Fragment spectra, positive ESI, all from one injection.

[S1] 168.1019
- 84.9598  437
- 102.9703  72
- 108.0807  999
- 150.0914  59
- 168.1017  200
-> Ion C9H14NO2+, likely [M+H]+ of C9H13NO2; structure open. Estimated probability 0.99. Observed at 3.4 min.

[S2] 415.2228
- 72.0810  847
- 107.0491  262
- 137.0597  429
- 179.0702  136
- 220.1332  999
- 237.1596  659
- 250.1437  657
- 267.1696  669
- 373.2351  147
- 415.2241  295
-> Ion C23H31N2O5+, likely [M+H]+ of C23H30N2O5; structure open. Estimated probability 0.97. Observed at 3.3 min.
Structure candidates for C23H30N2O5 [M+H]+, most likely first: COc1cc(CCC(=O)NCCCCNC(=O)CCc2ccc(O)cc2)ccc1O (in silico) (0.20); none of these (0.80)

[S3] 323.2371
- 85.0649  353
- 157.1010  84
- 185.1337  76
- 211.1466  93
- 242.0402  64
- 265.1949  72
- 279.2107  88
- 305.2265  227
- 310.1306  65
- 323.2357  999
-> Level 4: C23H31O+. Observed at 3.1 min.

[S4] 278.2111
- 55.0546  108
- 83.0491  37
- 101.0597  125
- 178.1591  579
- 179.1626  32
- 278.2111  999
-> The ion is C17H28NO2+. Estimated probability 1.00. Observed at 3.5 min.

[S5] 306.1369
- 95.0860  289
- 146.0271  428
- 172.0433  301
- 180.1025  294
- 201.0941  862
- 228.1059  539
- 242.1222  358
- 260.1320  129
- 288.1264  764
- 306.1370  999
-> Ion C13H24NO5S+, likely [M+H]+ of C13H23NO5S; structure open. Estimated probability 0.99. Observed at 3.1 min.

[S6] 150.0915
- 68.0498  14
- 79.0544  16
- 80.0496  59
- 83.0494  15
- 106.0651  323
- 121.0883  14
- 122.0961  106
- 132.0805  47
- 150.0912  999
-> The ion is C9H12NO+. Estimated probability 1.00. Observed at 3.2 min.

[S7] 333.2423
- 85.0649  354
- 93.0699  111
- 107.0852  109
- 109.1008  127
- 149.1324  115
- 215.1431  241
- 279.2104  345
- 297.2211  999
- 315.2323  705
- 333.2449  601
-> [M+H]+ of C21H32O3. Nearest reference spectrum Alfaxalone, O=C1CC2(C)C(C(C)=O)CCC2C2CCC3CC(O)CCC3(C)C12; the fit is partial, so an isomer is as likely. Observed at 3.3 min.

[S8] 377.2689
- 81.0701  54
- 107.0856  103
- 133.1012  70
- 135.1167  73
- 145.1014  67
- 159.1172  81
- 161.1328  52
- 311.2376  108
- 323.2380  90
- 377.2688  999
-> The ion is C23H37O4+. Estimated probability 1.00. Observed at 3.5 min.

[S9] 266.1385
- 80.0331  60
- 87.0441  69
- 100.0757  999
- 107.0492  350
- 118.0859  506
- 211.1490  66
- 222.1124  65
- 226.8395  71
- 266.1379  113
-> The ion is C14H20NO4+. Estimated probability 1.00. Observed at 2.8 min.

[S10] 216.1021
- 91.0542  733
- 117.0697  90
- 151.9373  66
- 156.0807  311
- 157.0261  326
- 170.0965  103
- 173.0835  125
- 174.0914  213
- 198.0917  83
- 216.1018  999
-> The ion is C13H14NO2+. Estimated probability 0.99. Observed at 3.5 min.

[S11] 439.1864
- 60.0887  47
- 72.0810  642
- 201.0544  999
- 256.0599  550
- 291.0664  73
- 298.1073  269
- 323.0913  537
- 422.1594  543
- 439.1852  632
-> Best ion formula, uncertain: C24H27N2O6+. Estimated probability 0.88. Observed at 3.0 min.

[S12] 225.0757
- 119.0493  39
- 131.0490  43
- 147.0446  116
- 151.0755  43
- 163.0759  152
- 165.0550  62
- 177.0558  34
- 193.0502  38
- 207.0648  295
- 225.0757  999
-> Ion C11H13O5+, likely [M+H]+ of C11H12O5; structure open. Estimated probability 0.94. Observed at 3.4 min.
Structure candidates for C11H12O5 [M+H]+, most likely first: Multiforisin A, CC=Cc1oc(=O)c(CO)c(OC)c1C=O (0.27); Erinaceolactone F, COc1cc2c(c(O)c1CCO)COC2=O (0.13); none of these (0.60)

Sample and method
Species: Rattus norvegicus
Instrument: Q Exactive
Study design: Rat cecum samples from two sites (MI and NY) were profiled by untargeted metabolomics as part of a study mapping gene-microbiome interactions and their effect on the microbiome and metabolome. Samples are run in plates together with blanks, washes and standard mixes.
Setting: site MI
Method: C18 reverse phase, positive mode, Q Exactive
Extract: 50% MeOH
Material: cecum
Title: CMI - SEED - Cecum Metabolomics
MassIVE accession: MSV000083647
